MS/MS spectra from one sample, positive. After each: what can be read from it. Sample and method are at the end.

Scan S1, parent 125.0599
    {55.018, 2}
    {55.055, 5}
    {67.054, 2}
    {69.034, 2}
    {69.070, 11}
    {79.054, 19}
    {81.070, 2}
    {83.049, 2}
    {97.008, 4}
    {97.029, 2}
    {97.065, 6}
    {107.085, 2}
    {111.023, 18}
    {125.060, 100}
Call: Composition C7H9O2+; not identified further. Estimated probability 1.00. Elutes at 521 s.
Annotated peaks: 55.018 C3H3O+ loss of C4H6O; 55.055 C4H7+ loss of C3H2O2; 67.054 C5H7+ loss of C2H2O2; 69.034 C4H5O+ loss of C3H4O; 69.070 C5H9+ loss of C2O2; 79.054 C6H7+ loss of CH2O2; 81.070 C6H9+ loss of CO2; 83.049 C5H7O+ loss of C2H2O; 97.029 C5H5O2+ loss of C2H4; 97.065 C6H9O+ loss of CO; 125.060 C7H9O2+ precursor

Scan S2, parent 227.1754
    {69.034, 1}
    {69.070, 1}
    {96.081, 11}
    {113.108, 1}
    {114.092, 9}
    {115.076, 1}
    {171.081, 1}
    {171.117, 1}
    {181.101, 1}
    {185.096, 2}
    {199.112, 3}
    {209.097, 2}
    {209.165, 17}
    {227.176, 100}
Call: Composition C12H23N2O2+; not identified further. Estimated probability 0.99. Elutes at 543 s.
Annotated peaks: 69.034 C4H5O+; 69.070 C5H9+; 96.081 C6H10N+; 113.108 C6H13N2+; 114.092 C6H12NO+; 115.076 C6H11O2+; 209.165 C12H21N2O+ loss of H2O; 227.176 C12H23N2O2+ precursor

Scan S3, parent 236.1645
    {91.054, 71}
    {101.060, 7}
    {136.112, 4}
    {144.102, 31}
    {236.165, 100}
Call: Likely formula C14H22NO2 ([M]+, ion C14H22NO2+). Estimated probability 0.72. Elutes at 558 s.
Annotated peaks: 91.054 C7H7+; 101.060 C5H9O2+; 136.112 C9H14N+; 144.102 C7H14NO2+ loss of C7H8; 236.165 C14H22NO2+ precursor
Ranked candidates for C14H22NO2 [M]+: 17% C[N+](C)(CCCCC(=O)O)Cc1ccccc1 (in silico); 83% something else

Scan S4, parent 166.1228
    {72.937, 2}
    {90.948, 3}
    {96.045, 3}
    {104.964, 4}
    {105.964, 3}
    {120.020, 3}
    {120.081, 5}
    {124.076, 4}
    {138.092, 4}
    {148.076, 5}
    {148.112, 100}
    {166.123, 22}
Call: Composition C10H16NO+; not identified further. Estimated probability 1.00. Elutes at 562 s.
Annotated peaks: 120.081 C8H10N+ loss of C2H6O; 124.076 C7H10NO+ loss of C3H6; 148.112 C10H14N+ loss of H2O; 166.123 C10H16NO+ precursor

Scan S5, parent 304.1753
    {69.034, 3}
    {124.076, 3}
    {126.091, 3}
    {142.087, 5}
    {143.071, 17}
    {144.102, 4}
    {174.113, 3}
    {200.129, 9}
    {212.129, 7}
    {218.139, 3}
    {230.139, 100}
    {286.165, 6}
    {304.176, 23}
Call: Likely formula C14H25NO6 ([M+H]+, ion C14H26NO6+). Class: Carboxylic acids and derivatives. Estimated probability 0.98. Elutes at 579 s.
Annotated peaks: 142.087 C7H12NO2+; 143.071 C7H11O3+; 200.129 C10H18NO3+; 212.129 C11H18NO3+ loss of C3H8O3; 230.139 C11H20NO4+ loss of C3H6O2; 286.165 C14H24NO5+ loss of H2O; 304.176 C14H26NO6+ precursor

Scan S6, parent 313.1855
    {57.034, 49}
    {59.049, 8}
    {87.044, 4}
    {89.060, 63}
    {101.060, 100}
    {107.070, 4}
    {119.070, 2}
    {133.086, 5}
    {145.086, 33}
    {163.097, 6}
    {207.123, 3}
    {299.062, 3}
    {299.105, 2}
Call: Likely formula C13H28O8 ([M+H]+, ion C13H29O8+). Class: Glycerolipids. Estimated probability 1.00. Elutes at 603 s.
Annotated peaks: 57.034 C3H5O+; 59.049 C3H7O+; 87.044 C4H7O2+; 89.060 C4H9O2+; 101.060 C5H9O2+; 107.070 C4H11O3+; 133.086 C6H13O3+; 145.086 C7H13O3+; 163.097 C7H15O4+
Ranked candidates for C13H28O8 [M+H]+: 13% OCCOCCOCCOCC(O)COCCOCCO (in silico); 8% OCCOCCOCCOCC(CO)OCCOCCO; 4% OCCOCCOCC(COCCO)OCCOCCO; 3% pentaerythritol ethoxylate (3/4 EO/OH), OCCOCC(COCCO)(COCCO)COCCO; 72% something else

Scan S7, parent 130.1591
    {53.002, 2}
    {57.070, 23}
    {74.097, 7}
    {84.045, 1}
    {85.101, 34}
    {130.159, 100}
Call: Composition C8H20N+; not identified further. Class: Organonitrogen compounds. Estimated probability 1.00. Elutes at 605 s.
Annotated peaks: 57.070 C4H9+ loss of C4H11N; 74.097 C4H12N+ loss of C4H8; 85.101 C6H13+ loss of C2H7N; 130.159 C8H20N+ precursor

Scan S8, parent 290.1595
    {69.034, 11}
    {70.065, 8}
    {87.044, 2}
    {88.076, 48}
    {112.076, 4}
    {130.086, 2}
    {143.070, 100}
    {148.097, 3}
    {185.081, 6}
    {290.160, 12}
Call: Likely formula C13H23NO6 ([M+H]+, ion C13H24NO6+). Estimated probability 0.85. Elutes at 606 s.
Annotated peaks: 69.034 C4H5O+; 70.065 C4H8N+; 88.076 C4H10NO+; 143.070 C7H11O3+; 185.081 C9H13O4+; 290.160 C13H24NO6+ precursor

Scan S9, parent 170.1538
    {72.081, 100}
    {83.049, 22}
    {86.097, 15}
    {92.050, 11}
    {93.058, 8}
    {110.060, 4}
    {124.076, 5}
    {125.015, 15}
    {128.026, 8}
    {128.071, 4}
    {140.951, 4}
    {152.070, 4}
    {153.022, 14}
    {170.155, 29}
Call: Composition C10H20NO+; not identified further. Estimated probability 1.00. Elutes at 606 s.
Annotated peaks: 72.081 C4H10N+ loss of C6H10O; 83.049 C5H7O+ loss of C5H13N; 86.097 C5H12N+ loss of C5H8O; 170.155 C10H20NO+ precursor
Ranked candidates for C10H19NO [M+H]+: 5% CC=C(C)C(=O)NCC(C)CC (in silico); 4% 3-methyl-N-(3-methylbutyl)but-2-enamide, CC(C)=CC(=O)NCCC(C)C; 4% CCC(C)CNC(=O)C=C(C)C (in silico); 87% something else

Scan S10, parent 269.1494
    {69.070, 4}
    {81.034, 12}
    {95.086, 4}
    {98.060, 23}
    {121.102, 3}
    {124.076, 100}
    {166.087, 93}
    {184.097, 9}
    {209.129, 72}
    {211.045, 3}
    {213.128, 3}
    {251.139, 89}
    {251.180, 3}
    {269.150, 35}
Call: Likely formula C13H20N2O4 ([M+H]+, ion C13H21N2O4+). Estimated probability 0.78. Elutes at 613 s.
Annotated peaks: 81.034 C5H5O+; 95.086 C7H11+; 98.060 C5H8NO+; 124.076 C7H10NO+; 166.087 C9H12NO2+; 184.097 C9H14NO3+ loss of C4H7NO; 209.129 C11H17N2O2+ loss of C2H4O2; 251.139 C13H19N2O3+ loss of H2O; 269.150 C13H21N2O4+ precursor
Ranked candidates for C13H20N2O4 [M+H]+: 15% O=C(O)CC(CCN1CCCC1=O)N1CCCC1=O (in silico); 85% something else

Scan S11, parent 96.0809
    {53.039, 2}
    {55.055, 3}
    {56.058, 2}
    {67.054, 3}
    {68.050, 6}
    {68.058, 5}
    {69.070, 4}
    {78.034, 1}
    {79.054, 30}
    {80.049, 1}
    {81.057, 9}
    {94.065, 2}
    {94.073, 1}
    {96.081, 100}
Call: Composition C6H10N+; not identified further. Estimated probability 1.00. Elutes at 620 s.
Annotated peaks: 53.039 C4H5+ loss of C2H5N; 55.055 C4H7+ loss of C2H3N; 67.054 C5H7+ loss of CH3N; 68.050 C4H6N+ loss of C2H4; 69.070 C5H9+ loss of HCN; 79.054 C6H7+ loss of NH3

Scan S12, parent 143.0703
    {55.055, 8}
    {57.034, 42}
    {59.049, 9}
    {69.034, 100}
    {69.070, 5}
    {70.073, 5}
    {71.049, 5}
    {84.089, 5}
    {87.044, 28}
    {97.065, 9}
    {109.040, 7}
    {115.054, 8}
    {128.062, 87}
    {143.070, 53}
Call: Composition C7H11O3+; not identified further. Estimated probability 0.97. Elutes at 630 s.
Annotated peaks: 55.055 C4H7+ loss of C3H4O3; 57.034 C3H5O+ loss of C4H6O2; 59.049 C3H7O+ loss of C4H4O2; 69.034 C4H5O+ loss of C3H6O2; 69.070 C5H9+ loss of C2H2O3; 71.049 C4H7O+ loss of C3H4O2; 87.044 C4H7O2+ loss of C3H4O; 97.065 C6H9O+ loss of CH2O2; 143.070 C7H11O3+ precursor
Ranked candidates for C7H10O3 [M+H]+: 16% Glycidyl methacrylate, C=C(C)C(=O)OCC1CO1; 3% 4-hydroxybut-2-ynyl propanoate, CCC(=O)OCC#CCO; 81% something else

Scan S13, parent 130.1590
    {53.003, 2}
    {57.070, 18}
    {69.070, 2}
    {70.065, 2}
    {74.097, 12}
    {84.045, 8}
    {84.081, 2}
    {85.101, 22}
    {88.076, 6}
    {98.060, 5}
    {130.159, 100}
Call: Composition C8H20N+; not identified further. Class: Organonitrogen compounds. Estimated probability 1.00. Elutes at 630 s.
Annotated peaks: 57.070 C4H9+ loss of C4H11N; 69.070 C5H9+ loss of C3H11N; 74.097 C4H12N+ loss of C4H8; 85.101 C6H13+ loss of C2H7N; 130.159 C8H20N+ precursor

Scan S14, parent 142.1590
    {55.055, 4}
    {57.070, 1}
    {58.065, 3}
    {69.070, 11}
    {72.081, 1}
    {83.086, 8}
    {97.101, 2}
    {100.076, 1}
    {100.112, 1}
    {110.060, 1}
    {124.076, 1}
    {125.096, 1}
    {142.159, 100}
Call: Composition C9H20N+; not identified further. Estimated probability 1.00. Elutes at 631 s.
Annotated peaks: 55.055 C4H7+ loss of C5H13N; 57.070 C4H9+ loss of C5H11N; 58.065 C3H8N+ loss of C6H12; 69.070 C5H9+ loss of C4H11N; 72.081 C4H10N+ loss of C5H10; 83.086 C6H11+ loss of C3H9N; 97.101 C7H13+ loss of C2H7N; 100.112 C6H14N+ loss of C3H6; 142.159 C9H20N+ precursor

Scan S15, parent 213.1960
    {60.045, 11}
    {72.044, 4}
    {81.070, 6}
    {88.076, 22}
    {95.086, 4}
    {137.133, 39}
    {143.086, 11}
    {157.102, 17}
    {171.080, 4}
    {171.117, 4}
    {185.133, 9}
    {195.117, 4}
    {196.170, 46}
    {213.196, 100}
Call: Composition C12H25N2O+; not identified further. Estimated probability 0.99. Elutes at 645 s.
Annotated peaks: 60.045 C2H6NO+; 72.044 C3H6NO+; 81.070 C6H9+; 88.076 C4H10NO+; 95.086 C7H11+; 137.133 C10H17+ loss of C2H8N2O; 196.170 C12H22NO+ loss of NH3; 213.196 C12H25N2O+ precursor

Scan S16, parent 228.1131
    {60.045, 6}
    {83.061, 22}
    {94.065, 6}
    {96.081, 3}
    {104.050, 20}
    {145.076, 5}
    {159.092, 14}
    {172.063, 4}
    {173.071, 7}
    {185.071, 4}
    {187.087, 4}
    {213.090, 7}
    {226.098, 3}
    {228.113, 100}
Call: Composition C13H14N3O+; not identified further. Estimated probability 1.00. Elutes at 651 s.
Annotated peaks: 60.045 C2H6NO+; 83.061 C4H7N2+; 94.065 C6H8N+; 96.081 C6H10N+; 104.050 C7H6N+; 145.076 C9H9N2+ loss of C4H5NO; 159.092 C10H11N2+ loss of C3H3NO; 172.063 C10H8N2O+•; 173.071 C10H9N2O+ loss of C3H5N; 185.071 C11H9N2O+ loss of C2H5N; 187.087 C11H11N2O+ loss of C2H3N; 213.090 C12H11N3O+•; 228.113 C13H14N3O+ precursor

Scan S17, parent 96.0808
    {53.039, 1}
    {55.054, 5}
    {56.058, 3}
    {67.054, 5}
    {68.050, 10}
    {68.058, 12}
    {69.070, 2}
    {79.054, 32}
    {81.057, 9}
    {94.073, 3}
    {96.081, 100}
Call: Composition C6H10N+; not identified further. Estimated probability 1.00. Elutes at 666 s.
Annotated peaks: 53.039 C4H5+ loss of C2H5N; 55.054 C4H7+ loss of C2H3N; 67.054 C5H7+ loss of CH3N; 68.050 C4H6N+ loss of C2H4; 69.070 C5H9+ loss of HCN; 79.054 C6H7+ loss of NH3

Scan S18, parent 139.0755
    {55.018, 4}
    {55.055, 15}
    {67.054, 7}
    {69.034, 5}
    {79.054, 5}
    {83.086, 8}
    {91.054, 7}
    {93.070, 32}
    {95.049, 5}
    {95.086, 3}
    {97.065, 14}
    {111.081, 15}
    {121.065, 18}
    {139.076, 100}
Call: Composition C8H11O2+; not identified further. Estimated probability 1.00. Elutes at 671 s.
Annotated peaks: 55.018 C3H3O+ loss of C5H8O; 55.055 C4H7+ loss of C4H4O2; 67.054 C5H7+ loss of C3H4O2; 69.034 C4H5O+ loss of C4H6O; 79.054 C6H7+ loss of C2H4O2; 83.086 C6H11+ loss of C2O2; 91.054 C7H7+ loss of CH4O2; 93.070 C7H9+ loss of CH2O2; 95.049 C6H7O+ loss of C2H4O; 95.086 C7H11+ loss of CO2; 97.065 C6H9O+ loss of C2H2O; 111.081 C7H11O+ loss of CO; 121.065 C8H9O+ loss of H2O; 139.076 C8H11O2+ precursor

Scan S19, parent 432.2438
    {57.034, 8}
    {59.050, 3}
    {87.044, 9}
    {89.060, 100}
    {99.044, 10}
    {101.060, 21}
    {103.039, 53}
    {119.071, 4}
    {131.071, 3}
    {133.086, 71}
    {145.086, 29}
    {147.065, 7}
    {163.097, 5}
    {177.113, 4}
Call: Likely formula C17H34O11 ([M+NH4]+, ion C17H38NO11+). Estimated probability 0.96. Elutes at 678 s.
Annotated peaks: 57.034 C3H5O+; 87.044 C4H7O2+; 89.060 C4H9O2+; 99.044 C5H7O2+; 101.060 C5H9O2+; 103.039 C4H7O3+; 133.086 C6H13O3+; 145.086 C7H13O3+; 147.065 C6H11O4+; 163.097 C7H15O4+

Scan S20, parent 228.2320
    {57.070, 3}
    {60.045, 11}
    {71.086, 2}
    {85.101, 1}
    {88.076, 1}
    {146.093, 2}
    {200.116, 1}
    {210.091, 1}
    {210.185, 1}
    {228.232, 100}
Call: Likely formula C14H29NO ([M+H]+, ion C14H30NO+). Estimated probability 0.90. Elutes at 685 s.
Annotated peaks: 57.070 C4H9+; 60.045 C2H6NO+; 71.086 C5H11+; 85.101 C6H13+; 88.076 C4H10NO+; 228.232 C14H30NO+ precursor
Ranked candidates for C14H29NO [M+H]+: 29% N-dodecylacetamide, CCCCCCCCCCCCNC(C)=O; 71% something else

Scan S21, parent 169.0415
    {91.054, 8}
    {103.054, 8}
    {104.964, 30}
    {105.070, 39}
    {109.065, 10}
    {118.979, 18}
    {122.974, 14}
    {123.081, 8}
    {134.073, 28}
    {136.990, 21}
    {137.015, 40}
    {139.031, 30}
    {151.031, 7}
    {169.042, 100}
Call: Composition C9H10ClO+; not identified further. Estimated probability 0.99. Elutes at 690 s.
Annotated peaks: 91.054 C7H7+ loss of C2H3ClO; 103.054 C8H7+ loss of CH3ClO; 105.070 C8H9+ loss of CHClO; 109.065 C7H9O+ loss of C2HCl; 134.073 C9H10O+•; 137.015 C8H6Cl+ loss of CH4O; 139.031 C8H8Cl+ loss of CH2O; 151.031 C9H8Cl+ loss of H2O; 169.042 C9H10ClO+ precursor
Ranked candidates for C9H11ClO2 [M+H-H2O]+: 10% 1-(4-chlorophenyl)-2-methoxyethanol, COCC(O)c1ccc(Cl)cc1; 90% something else

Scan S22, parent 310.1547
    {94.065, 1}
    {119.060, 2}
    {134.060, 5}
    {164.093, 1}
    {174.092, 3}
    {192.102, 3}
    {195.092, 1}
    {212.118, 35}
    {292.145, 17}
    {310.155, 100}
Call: Likely formula C18H19N3O2 ([M+H]+, ion C18H20N3O2+). Class: Benzene and substituted derivatives. Estimated probability 0.95. Elutes at 693 s.
Annotated peaks: 119.060 C7H7N2+; 134.060 C8H8NO+; 174.092 C11H12NO+; 192.102 C11H14NO2+; 212.118 C13H14N3+ loss of C5H6O2; 292.145 C18H18N3O+ loss of H2O; 310.155 C18H20N3O2+ precursor
Ranked candidates for C18H19N3O2 [M+H]+: 16% CC(=O)CCC(=O)NC(=Nc1ccccc1)Nc1ccccc1 (in silico); 84% something else

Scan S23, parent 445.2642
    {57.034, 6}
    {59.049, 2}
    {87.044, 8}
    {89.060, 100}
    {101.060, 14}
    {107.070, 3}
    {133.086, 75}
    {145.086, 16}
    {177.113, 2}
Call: Likely formula C19H40O11 ([M+H]+, ion C19H41O11+). Class: Glycerolipids. Estimated probability 0.98. Elutes at 698 s.
Annotated peaks: 57.034 C3H5O+; 87.044 C4H7O2+; 89.060 C4H9O2+; 101.060 C5H9O2+; 133.086 C6H13O3+; 145.086 C7H13O3+

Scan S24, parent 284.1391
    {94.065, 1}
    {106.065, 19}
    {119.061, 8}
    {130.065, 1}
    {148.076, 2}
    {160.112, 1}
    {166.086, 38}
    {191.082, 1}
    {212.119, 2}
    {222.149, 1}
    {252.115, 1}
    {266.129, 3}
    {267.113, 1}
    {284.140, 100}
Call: Likely formula C16H17N3O2 ([M+H]+, ion C16H18N3O2+). Estimated probability 0.98. Elutes at 704 s.
Annotated peaks: 106.065 C7H8N+; 119.061 C7H7N2+; 148.076 C9H10NO+; 166.086 C9H12NO2+; 212.119 C13H14N3+ loss of C3H4O2; 266.129 C16H16N3O+ loss of H2O; 284.140 C16H18N3O2+ precursor
Ranked candidates for C16H17N3O2 [M+H]+: 14% NC(=Nc1ccccc1)N(CCC(=O)O)c1ccccc1 (in silico); 86% something else

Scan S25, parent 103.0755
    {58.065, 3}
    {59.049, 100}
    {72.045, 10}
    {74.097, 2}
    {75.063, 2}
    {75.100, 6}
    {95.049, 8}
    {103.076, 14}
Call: Composition C5H11O2+; not identified further. Possibly formed in the source. Estimated probability 1.00. Elutes at 712 s.
Annotated peaks: 59.049 C3H7O+ loss of C2H4O; 103.076 C5H11O2+ precursor

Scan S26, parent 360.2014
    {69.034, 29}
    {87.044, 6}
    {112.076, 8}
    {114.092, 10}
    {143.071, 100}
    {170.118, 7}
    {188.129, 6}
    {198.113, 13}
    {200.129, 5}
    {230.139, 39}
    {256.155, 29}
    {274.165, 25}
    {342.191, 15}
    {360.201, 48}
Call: Likely formula C17H29NO7 ([M+H]+, ion C17H30NO7+). Estimated probability 0.97. Elutes at 716 s.
Annotated peaks: 69.034 C4H5O+; 87.044 C4H7O2+; 112.076 C6H10NO+; 114.092 C6H12NO+; 143.071 C7H11O3+; 170.118 C9H16NO2+; 188.129 C9H18NO3+; 198.113 C10H16NO3+; 200.129 C10H18NO3+; 230.139 C11H20NO4+; 256.155 C13H22NO4+; 274.165 C13H24NO5+ loss of C4H6O2; 342.191 C17H28NO6+ loss of H2O; 360.201 C17H30NO7+ precursor
Ranked candidates for C17H29NO7 [M+H]+: 14% C=C(C)C(=O)OCC(O)CN(CC(C)O)CC(O)COC(=O)C(=C)C (in silico); 86% something else

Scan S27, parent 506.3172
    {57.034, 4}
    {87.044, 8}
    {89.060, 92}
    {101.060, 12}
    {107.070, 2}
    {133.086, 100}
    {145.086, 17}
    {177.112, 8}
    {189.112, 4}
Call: Likely formula C21H44O12 ([M+NH4]+, ion C21H48NO12+). Estimated probability 0.99. Elutes at 717 s.
Annotated peaks: 87.044 C4H7O2+; 89.060 C4H9O2+; 101.060 C5H9O2+; 133.086 C6H13O3+; 145.086 C7H13O3+; 177.112 C8H17O4+
Ranked candidates for C21H44O12 [M+NH4]+: 6% OCCOCCOCCOCCOCCOCC(O)COCCOCCOCCOCCO (in silico); 6% OCCOCCOCCOCCOCCOCCOCC(O)COCCOCCOCCO (in silico); 88% something else

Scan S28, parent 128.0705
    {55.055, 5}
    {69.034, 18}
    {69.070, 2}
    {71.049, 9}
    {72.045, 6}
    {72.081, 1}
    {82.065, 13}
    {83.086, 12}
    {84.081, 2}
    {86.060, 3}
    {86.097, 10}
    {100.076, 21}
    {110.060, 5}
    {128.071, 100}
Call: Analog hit: Bemegride | CCC1(C)CC(=O)NC(=O)C1 | [M+H]+ | delta -28.0313 | -C2H4. So [M+H]+ of C6H9NO2. The scaffold is a hypothesis. Elutes at 722 s.
Annotated peaks: 55.055 C4H7+ loss of C2H3NO2; 69.034 C4H5O+ loss of C2H5NO; 69.070 C5H9+ loss of CHNO2; 72.081 C4H10N+ loss of C2O2; 82.065 C5H8N+ loss of CH2O2; 86.060 C4H8NO+ loss of C2H2O; 100.076 C5H10NO+ loss of CO; 110.060 C6H8NO+ loss of H2O; 128.071 C6H10NO2+ precursor

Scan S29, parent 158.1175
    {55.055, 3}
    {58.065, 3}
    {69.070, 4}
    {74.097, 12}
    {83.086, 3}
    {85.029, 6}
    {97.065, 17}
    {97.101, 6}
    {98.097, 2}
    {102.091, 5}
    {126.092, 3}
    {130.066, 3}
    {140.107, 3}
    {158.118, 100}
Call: Composition C8H16NO2+; not identified further. Estimated probability 1.00. Elutes at 722 s.
Annotated peaks: 55.055 C4H7+; 58.065 C3H8N+; 69.070 C5H9+ loss of C3H7NO2; 74.097 C4H12N+ loss of C4H4O2; 83.086 C6H11+ loss of C2H5NO2; 85.029 C4H5O2+ loss of C4H11N; 97.065 C6H9O+ loss of C2H7NO; 97.101 C7H13+ loss of CH3NO2; 98.097 C6H12N+ loss of C2H4O2; 102.091 C5H12NO+ loss of C3H4O; 126.092 C7H12NO+ loss of CH4O; 140.107 C8H14NO+ loss of H2O; 158.118 C8H16NO2+ precursor

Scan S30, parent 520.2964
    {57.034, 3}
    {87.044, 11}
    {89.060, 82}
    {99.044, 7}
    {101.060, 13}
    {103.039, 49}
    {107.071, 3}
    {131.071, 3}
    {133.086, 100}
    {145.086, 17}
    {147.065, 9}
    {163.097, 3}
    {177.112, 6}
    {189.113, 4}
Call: Likely formula C21H42O13 ([M+NH4]+, ion C21H46NO13+). Estimated probability 0.97. Elutes at 724 s.
Annotated peaks: 87.044 C4H7O2+; 89.060 C4H9O2+; 99.044 C5H7O2+; 101.060 C5H9O2+; 103.039 C4H7O3+; 133.086 C6H13O3+; 145.086 C7H13O3+; 147.065 C6H11O4+; 177.112 C8H17O4+

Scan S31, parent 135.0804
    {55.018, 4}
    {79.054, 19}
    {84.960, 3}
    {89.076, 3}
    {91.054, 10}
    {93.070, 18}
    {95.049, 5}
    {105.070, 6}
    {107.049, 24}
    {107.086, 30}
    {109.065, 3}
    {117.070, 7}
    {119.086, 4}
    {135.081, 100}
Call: Composition C9H11O+; not identified further. Estimated probability 1.00. Elutes at 743 s.
Annotated peaks: 55.018 C3H3O+ loss of C6H8; 79.054 C6H7+ loss of C3H4O; 91.054 C7H7+ loss of C2H4O; 93.070 C7H9+ loss of C2H2O; 95.049 C6H7O+ loss of C3H4; 105.070 C8H9+ loss of CH2O; 107.049 C7H7O+ loss of C2H4; 107.086 C8H11+ loss of CO; 109.065 C7H9O+ loss of C2H2; 117.070 C9H9+ loss of H2O; 135.081 C9H11O+ precursor

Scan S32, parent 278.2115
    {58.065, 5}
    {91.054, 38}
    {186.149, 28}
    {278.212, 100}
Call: Likely formula C17H28NO2 ([M]+, ion C17H28NO2+). Class: Benzene and substituted derivatives. Estimated probability 0.91. Elutes at 746 s.
Annotated peaks: 58.065 C3H8N+; 91.054 C7H7+; 186.149 C10H20NO2+ loss of C7H8; 278.212 C17H28NO2+ precursor
Ranked candidates for C17H28NO2 [M]+: 24% C[N+](C)(CCCCCCCC(=O)O)Cc1ccccc1 (in silico); 76% something else

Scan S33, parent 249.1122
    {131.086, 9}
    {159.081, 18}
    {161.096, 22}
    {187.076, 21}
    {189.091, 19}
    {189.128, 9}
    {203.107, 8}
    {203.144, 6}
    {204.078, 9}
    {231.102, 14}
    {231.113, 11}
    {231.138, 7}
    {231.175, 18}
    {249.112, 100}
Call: Composition C14H17O4+; not identified further. Estimated probability 0.99. Elutes at 747 s.
Annotated peaks: 131.086 C10H11+; 159.081 C11H11O+ loss of C3H6O3; 161.096 C11H13O+ loss of C3H4O3; 187.076 C12H11O2+ loss of C2H6O2; 189.091 C12H13O2+ loss of C2H4O2; 203.107 C13H15O2+ loss of CH2O2; 204.078 C12H12O3+•; 231.102 C14H15O3+ loss of H2O; 249.112 C14H17O4+ precursor

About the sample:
Instrument: Q Exactive HF
Extract: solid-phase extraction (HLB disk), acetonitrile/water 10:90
Method: LC-HRMS Q Exactive HF, positive mode
Setting: river, Luxembourg monitoring
Material: river surface water
Dataset: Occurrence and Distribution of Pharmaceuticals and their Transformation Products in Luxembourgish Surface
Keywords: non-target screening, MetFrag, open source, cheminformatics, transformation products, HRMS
